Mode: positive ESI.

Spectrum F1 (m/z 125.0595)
97.0647	999	C6H9O+ loss of CO
125.0596	879	precursor
79.0543	734	C6H7+ loss of CH2O2
69.0337	567	C4H5O+ loss of C3H4O
84.9597	506
68.9974	339	C3HO2+ loss of C4H8
97.0283	335	C5H5O2+ loss of C2H4
81.0699	300	C6H9+ loss of CO2
69.0701	261	C5H9+ loss of C2O2
83.0491	252	C5H7O+ loss of C2H2O
55.0183	210	C3H3O+ loss of C4H6O
56.9652	193
107.0854	172
102.9701	159
107.0490	118	C7H7O+ loss of H2O
97.0075	110
111.0439	89	C6H7O2+ loss of CH2
55.0545	83	C4H7+ loss of C3H2O2
Assignment: Ion formula C7H9O2+; adduct and structure open. Estimated probability 1.00. RT = 0.5 min

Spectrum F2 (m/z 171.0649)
139.0388	999	C7H7O3+ loss of CH4O
111.0439	687	C6H7O2+ loss of C2H4O2
89.0708	481
72.0445	338
148.9766	239
71.0494	237	C4H7O+
124.0755	153
125.0595	128	C7H9O2+ loss of CH2O2
56.9651	80
130.9661	68
128.9509	66
171.0647	65	precursor
83.0854	64	C6H11+ loss of C2O4
94.0651	63
84.0443	53
126.0548	48
97.0647	44	C6H9O+ loss of C2H2O3
162.8114	41
Assignment: Likely formula C8H10O4 ([M+H]+, ion C8H11O4+). Estimated probability 0.95. RT = 0.6 min

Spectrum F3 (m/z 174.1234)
115.0753	999	C6H11O2+ loss of CH5N3
174.1237	679	precursor
87.0440	669	C4H7O2+ loss of C3H9N3
86.0599	74	C4H8NO+ loss of C3H8N2O
128.0814	54	C5H10N3O+ loss of C2H6O
132.1019	45	C6H14NO2+ loss of CH2N2
146.0923	40	C5H12N3O2+ loss of C2H4
Assignment: Likely formula C7H15N3O2 ([M+H]+, ion C7H16N3O2+). Class: Carboxylic acids and derivatives. Estimated probability 0.99. RT = 0.6 min.
Chance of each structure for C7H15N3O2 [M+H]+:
  ethyl 4-(diaminomethylideneamino)butanoate, CCOC(=O)CCCNC(=N)N (in silico): 0.17
  other: 0.83

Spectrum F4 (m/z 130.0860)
84.0444	999	C4H6NO+ loss of C2H6O
56.0499	310	C3H6N+ loss of C3H6O2
85.0284	215	C4H5O2+ loss of C2H7N
125.9609	182
71.9295	104
107.9503	102
97.0076	83
89.9398	72
72.9373	65
85.0647	61	C5H9O+ loss of CH3NO
130.0863	60	precursor
57.0339	42	C3H5O+ loss of C3H7NO
Assignment: Ion formula C6H12NO2+; adduct and structure open. Estimated probability 0.99. RT = 0.6 min

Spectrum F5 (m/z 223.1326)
165.0546	999	C9H9O3+ loss of C4H10
167.0697	161	C9H11O3+ loss of C4H8
126.0547	160
206.0780	142
166.0579	108
101.0594	60	C5H9O2+
121.0281	48	C7H5O2+
Assignment: Ion formula C13H19O3+; adduct and structure open. Estimated probability 0.96. RT = 0.6 min

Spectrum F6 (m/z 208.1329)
208.1331	999	precursor
122.0963	982	C8H12N+ loss of C4H6O2
87.0440	539	C4H7O2+
162.0548	91
161.0961	64	C11H13O+ loss of CH5NO
177.0543	57
Assignment: Ion formula C12H18NO2+; adduct and structure open. Estimated probability 0.99. RT = 0.6 min.
Chance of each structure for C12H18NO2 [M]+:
  4-(2,4,6-trimethylpyridin-1-ium-1-yl)butanoic acid, Cc1cc(C)[n+](CCCC(=O)O)c(C)c1: 0.24
  other: 0.76

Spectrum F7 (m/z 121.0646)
121.0647	999	precursor
93.0698	413	C7H9+ loss of CO
91.0542	294	C7H7+ loss of CH2O
103.0542	159	C8H7+ loss of H2O
97.0075	158
53.0391	130	C4H5+ loss of C4H4O
79.0544	89	C6H7+ loss of C2H2O
116.9661	78
65.0389	70	C5H5+ loss of C3H4O
95.0492	69	C6H7O+ loss of C2H2
105.0697	62
55.0183	61	C3H3O+ loss of C5H6
84.9597	31
Assignment: Ion formula C8H9O+; adduct and structure open. Estimated probability 1.00. RT = 0.7 min

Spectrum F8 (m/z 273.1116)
213.0907	999	C14H13O2+ loss of C2H4O2
181.0645	967	C13H9O+ loss of C3H8O3
241.0856	783	C15H13O3+ loss of CH4O
149.0594	768	C9H9O2+
151.0753	473	C9H11O2+
209.0599	339	C14H9O2+ loss of C2H8O2
121.0647	338	C8H9O+
153.0697	311	C12H9+
123.0441	90	C7H7O2+
198.0668	81
185.0962	74	C13H13O+ loss of C3H4O3
210.1507	61
Assignment: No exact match. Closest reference: Rhapontigenin, COc1ccc(C=Cc2cc(O)cc(O)c2)cc1O ([M+H]+ 259.0965), shifted by +14.0157 (+CH2). 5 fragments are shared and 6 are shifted. Likely C16H16O4, observed as [M+H]+. Reads as one more CH2 (methylated form or homolog). The formula is firmer than the structure. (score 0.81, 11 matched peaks). RT = 0.7 min

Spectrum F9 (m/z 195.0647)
165.0545	999	C9H9O3+ loss of CH2O
135.0439	566	C8H7O2+ loss of C2H4O2
133.0282	368	C8H5O2+ loss of C2H6O2
107.0491	264	C7H7O+ loss of C3H4O3
150.0312	226	C8H6O3+•
149.0599	204	C9H9O2+ loss of CH2O2
195.0650	183	precursor
177.0545	164	C10H9O3+ loss of H2O
79.0543	149	C6H7+
135.0806	149
153.0545	135	C8H9O3+ loss of C2H2O
163.0392	131	C9H7O3+ loss of CH4O
151.0389	124	C8H7O3+ loss of C2H4O
137.0598	122	C8H9O2+ loss of C2H2O2
125.0596	115	C7H9O2+ loss of C3H2O2
121.0647	106	C8H9O+ loss of C2H2O3
149.0959	103
167.0703	91	C9H11O3+ loss of CO
Assignment: Ion formula C10H11O4+; adduct and structure open. Estimated probability 1.00. RT = 0.8 min

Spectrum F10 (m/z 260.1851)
260.1852	999	precursor
242.1748	434	C13H24NO3+ loss of H2O
224.1644	239	C13H22NO2+ loss of 2 H2O
198.1487	155	C11H20NO2+ loss of C2H6O2
87.0441	44	C4H7O2+
137.0596	39	C8H9O2+
156.1374	34	C9H18NO+
142.8926	32
112.1122	30	C7H14N+
95.0856	25	C7H11+
57.0778	24
Assignment: Ion formula C13H26NO4+; adduct and structure open. Estimated probability 1.00. RT = 0.8 min

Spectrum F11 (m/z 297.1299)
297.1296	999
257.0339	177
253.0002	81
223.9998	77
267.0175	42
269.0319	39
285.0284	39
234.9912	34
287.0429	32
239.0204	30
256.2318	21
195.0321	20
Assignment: Unassigned. RT = 0.8 min

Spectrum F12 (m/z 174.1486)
174.1489	999	precursor
87.0440	794	C4H7O2+ loss of C5H13N
86.0600	597	C4H8NO+ loss of C5H12O
88.1122	300	C5H14N+ loss of C4H6O2
156.1383	154	C9H18NO+ loss of H2O
100.0505	136
118.0462	132
128.0820	42
63.9058	32
Assignment: Likely formula C9H19NO2 ([M+H]+, ion C9H20NO2+). Estimated probability 0.98. RT = 0.9 min.
Chance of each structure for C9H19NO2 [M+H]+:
  4-(pentylamino)butanoic acid, CCCCCNCCCC(=O)O: 0.31
  4-(3-methylbutylamino)butanoic acid, CC(C)CCNCCCC(=O)O: 0.05
  other: 0.64

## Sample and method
Source: Homo sapiens
MS platform: Q Exactive
Material: stool
Method: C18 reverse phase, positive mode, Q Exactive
Treatment: sleep restriction/sleep loss
Extract: ethanol-water (9:1)
Time: visit 1
Project: ONR Primary - Stool
Accession: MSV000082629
